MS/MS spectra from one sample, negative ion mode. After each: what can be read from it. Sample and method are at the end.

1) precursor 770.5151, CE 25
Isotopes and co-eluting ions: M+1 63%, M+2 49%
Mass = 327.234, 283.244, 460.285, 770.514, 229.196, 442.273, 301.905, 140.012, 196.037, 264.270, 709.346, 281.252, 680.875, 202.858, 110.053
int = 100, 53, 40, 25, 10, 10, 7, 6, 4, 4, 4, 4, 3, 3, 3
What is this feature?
Ion C45H73NO7P-, likely [M-H]- of C45H74NO7P; structure open. Class: Glycerophospholipids. Confidence 0.97. RT 9.2 min.
Peaks:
- 140.012: C2H7NO4P-
- 229.196: C17H25-
- 283.244: C21H31-
- 327.234: C22H31O2-
- 442.273: C23H41NO5P-
- 460.285: C23H43NO6P-
- 770.514: precursor

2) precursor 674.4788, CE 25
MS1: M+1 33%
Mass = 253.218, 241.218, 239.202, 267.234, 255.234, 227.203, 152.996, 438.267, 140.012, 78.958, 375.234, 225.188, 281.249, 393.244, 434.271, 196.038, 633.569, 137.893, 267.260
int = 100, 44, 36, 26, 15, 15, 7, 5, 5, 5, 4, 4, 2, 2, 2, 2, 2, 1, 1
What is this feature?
PE 31:1, C36H70NO8P, [M-H]-; phosphatidylethanolamine by its class-specific fragments. RT 9.2 min.
Peaks:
- 78.958: O3P-
- 140.012: C2H7NO4P-
- 152.996: C3H6O5P-
- 227.203: C14H27O2-
- 239.202: C15H27O2-
- 241.218: C15H29O2-
- 253.218: C16H29O2-
- 255.234: C16H31O2-
- 267.234: C17H31O2-

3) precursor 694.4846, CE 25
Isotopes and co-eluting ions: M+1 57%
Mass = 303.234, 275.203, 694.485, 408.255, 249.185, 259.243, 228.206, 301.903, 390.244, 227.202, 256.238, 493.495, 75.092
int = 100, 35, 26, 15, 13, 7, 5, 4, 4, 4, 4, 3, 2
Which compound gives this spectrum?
Ion C39H69NO7P-, likely [M-H]- of C39H70NO7P; structure open. Class: Glycerophospholipids. Confidence 0.97. RT 9.2 min.
Peaks:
- 227.202: C14H27O2-
- 259.243: C19H31-
- 275.203: C18H27O2-
- 303.234: C20H31O2-
- 390.244: C19H37NO5P-
- 694.485: precursor

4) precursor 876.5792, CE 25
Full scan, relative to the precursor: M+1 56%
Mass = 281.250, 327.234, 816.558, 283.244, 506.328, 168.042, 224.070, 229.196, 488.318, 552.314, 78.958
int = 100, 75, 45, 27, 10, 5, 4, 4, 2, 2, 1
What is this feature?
Lipid: PC 18:1_22:6 (C48H82NO8P, [M+HCOO]-). RT 9.2 min.
Peaks:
- 224.070: C7H15NO5P-
- 229.196: C17H25-
- 281.250: C18H33O2-
- 283.244: C21H31-
- 327.234: C22H31O2-
- 816.558: C47H79NO8P- (C2H4O2 lost)

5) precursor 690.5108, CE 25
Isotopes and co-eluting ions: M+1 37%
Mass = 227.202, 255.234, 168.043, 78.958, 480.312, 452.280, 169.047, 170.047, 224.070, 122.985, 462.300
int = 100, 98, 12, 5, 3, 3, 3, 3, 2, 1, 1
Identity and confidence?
Ion C37H73NO8P-, likely [M-H]- of C37H74NO8P; structure open. Class: Glycerophospholipids. Confidence 0.97. RT 9.2 min.
Peaks:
- 168.043: C4H11NO4P-
- 227.202: C14H27O2-
- 255.234: C16H31O2-

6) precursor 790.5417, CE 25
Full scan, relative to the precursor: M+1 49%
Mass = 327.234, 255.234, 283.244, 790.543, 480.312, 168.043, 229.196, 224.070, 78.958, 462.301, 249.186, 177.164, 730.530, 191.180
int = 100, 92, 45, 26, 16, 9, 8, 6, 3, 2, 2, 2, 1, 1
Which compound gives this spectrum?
Ion formula C45H77NO8P-; adduct and structure open. Class: Glycerophospholipids. Confidence 1.00. RT 9.1 min.
Peaks:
- 168.043: C4H11NO4P-
- 224.070: C7H15NO5P-
- 229.196: C17H25-
- 255.234: C16H31O2-
- 283.244: C21H31-
- 327.234: C22H31O2-
- 480.312: C23H47NO7P-
- 790.543: precursor

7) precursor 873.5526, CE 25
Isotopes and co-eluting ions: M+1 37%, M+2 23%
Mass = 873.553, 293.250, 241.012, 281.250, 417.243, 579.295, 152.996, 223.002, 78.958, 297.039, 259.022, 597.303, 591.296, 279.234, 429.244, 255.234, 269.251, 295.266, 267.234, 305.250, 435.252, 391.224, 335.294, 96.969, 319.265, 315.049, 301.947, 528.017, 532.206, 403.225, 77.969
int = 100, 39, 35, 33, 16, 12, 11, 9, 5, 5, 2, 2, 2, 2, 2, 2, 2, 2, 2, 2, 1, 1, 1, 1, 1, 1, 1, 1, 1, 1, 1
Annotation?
Fragments are those of a phosphatidylinositol. Mass fits PI 18:1_19:2, C46H83O13P, as [M-H]-. RT 9.2 min.
Peaks:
- 152.996: C3H6O5P-
- 223.002: C6H8O7P-
- 241.012: C6H10O8P-
- 255.234: C16H31O2-
- 267.234: C17H31O2-
- 279.234: C18H31O2-
- 281.250: C18H33O2-
- 293.250: C19H33O2-
- 295.266: C19H35O2-
- 297.039: C9H14O9P-
- 417.243: C21H38O6P-
- 429.244: C29H33O3-
- 579.295: C27H48O11P-
- 591.296: C28H48O11P-
- 873.553: precursor

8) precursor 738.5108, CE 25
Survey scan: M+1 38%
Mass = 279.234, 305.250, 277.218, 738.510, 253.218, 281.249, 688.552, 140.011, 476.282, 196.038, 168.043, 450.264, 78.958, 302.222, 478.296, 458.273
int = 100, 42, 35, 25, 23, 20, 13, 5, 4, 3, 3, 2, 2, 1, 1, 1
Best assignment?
Head-group and chain ions give phosphatidylethanolamine: PE 18:2_18:2, C41H74NO8P, [M-H]-. RT 9.2 min.
Peaks:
- 140.011: C2H7NO4P-
- 253.218: C16H29O2-
- 277.218: C18H29O2-
- 279.234: C18H31O2-
- 281.249: C18H33O2-
- 305.250: C20H33O2-
- 738.510: precursor

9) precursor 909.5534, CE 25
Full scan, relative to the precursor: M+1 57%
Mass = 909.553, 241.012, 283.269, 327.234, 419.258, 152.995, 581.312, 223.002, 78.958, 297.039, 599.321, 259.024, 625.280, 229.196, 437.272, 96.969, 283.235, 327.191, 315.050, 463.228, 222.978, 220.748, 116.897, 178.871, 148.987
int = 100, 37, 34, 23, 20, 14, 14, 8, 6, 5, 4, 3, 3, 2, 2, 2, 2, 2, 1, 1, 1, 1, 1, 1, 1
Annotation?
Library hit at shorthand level: PI 40:6 | C49H83O13P | [M-H]-. Only the total of carbons and double bonds is known. (phosphatidylinositol). RT 9.1 min.
Peaks:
- 152.995: C3H6O5P-
- 223.002: C6H8O7P-
- 229.196: C17H25-
- 241.012: C6H10O8P-
- 259.024: C6H12O9P-
- 297.039: C9H14O9P-
- 315.050: C9H16O10P-
- 327.234: C22H31O2-
- 419.258: C21H40O6P-
- 437.272: C28H37O4-
- 599.321: C27H52O12P-
- 909.553: precursor

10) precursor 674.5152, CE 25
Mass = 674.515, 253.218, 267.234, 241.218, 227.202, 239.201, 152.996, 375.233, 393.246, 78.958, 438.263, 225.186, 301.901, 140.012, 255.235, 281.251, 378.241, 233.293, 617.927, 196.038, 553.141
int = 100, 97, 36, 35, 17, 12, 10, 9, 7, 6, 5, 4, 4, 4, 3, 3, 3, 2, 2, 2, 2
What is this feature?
Ion C37H73NO7P-, likely [M-H]- of C37H74NO7P; structure open. Class: Glycerophospholipids. Confidence 0.95. RT 9.1 min.
Peaks:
- 152.996: C3H6O5P-
- 225.186: C14H25O2-
- 227.202: C14H27O2-
- 241.218: C15H29O2-
- 253.218: C16H29O2-
- 267.234: C17H31O2-
- 375.233: C19H36O5P-
- 438.263: C20H41NO7P-
- 674.515: precursor

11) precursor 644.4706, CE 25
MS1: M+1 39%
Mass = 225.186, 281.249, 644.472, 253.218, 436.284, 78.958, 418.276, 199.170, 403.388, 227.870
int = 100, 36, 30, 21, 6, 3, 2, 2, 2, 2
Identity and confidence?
Ion C35H67NO7P-, likely [M-H]- of C35H68NO7P; structure open. Class: Glycerophospholipids. Confidence 1.00. RT 9.2 min.
Peaks:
- 225.186: C14H25O2-
- 253.218: C16H29O2-
- 281.249: C18H33O2-
- 436.284: C21H43NO6P-
- 644.472: precursor

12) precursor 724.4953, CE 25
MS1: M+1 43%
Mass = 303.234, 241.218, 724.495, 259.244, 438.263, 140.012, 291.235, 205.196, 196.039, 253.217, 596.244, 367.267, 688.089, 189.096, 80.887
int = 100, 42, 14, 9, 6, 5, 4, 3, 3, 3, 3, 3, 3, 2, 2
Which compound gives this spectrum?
Lipid: PE 15:0_20:4 (C40H72NO8P, [M-H]-). Chain lengths come from the fragments; sn-positions and double-bond positions are open. RT 9.1 min.
Peaks:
- 140.012: C2H7NO4P-
- 241.218: C15H29O2-
- 259.244: C19H31-
- 303.234: C20H31O2-
- 438.263: C20H41NO7P-
- 724.495: precursor

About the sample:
Organism: Homo sapiens
Acquired on: ABI Sciex 6600 TripleTOF
Study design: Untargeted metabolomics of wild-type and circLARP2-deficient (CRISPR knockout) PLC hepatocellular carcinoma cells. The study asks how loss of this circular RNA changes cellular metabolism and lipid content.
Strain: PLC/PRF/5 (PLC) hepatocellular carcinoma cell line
Material: Cultured cells
Genotype: wild type
Sample: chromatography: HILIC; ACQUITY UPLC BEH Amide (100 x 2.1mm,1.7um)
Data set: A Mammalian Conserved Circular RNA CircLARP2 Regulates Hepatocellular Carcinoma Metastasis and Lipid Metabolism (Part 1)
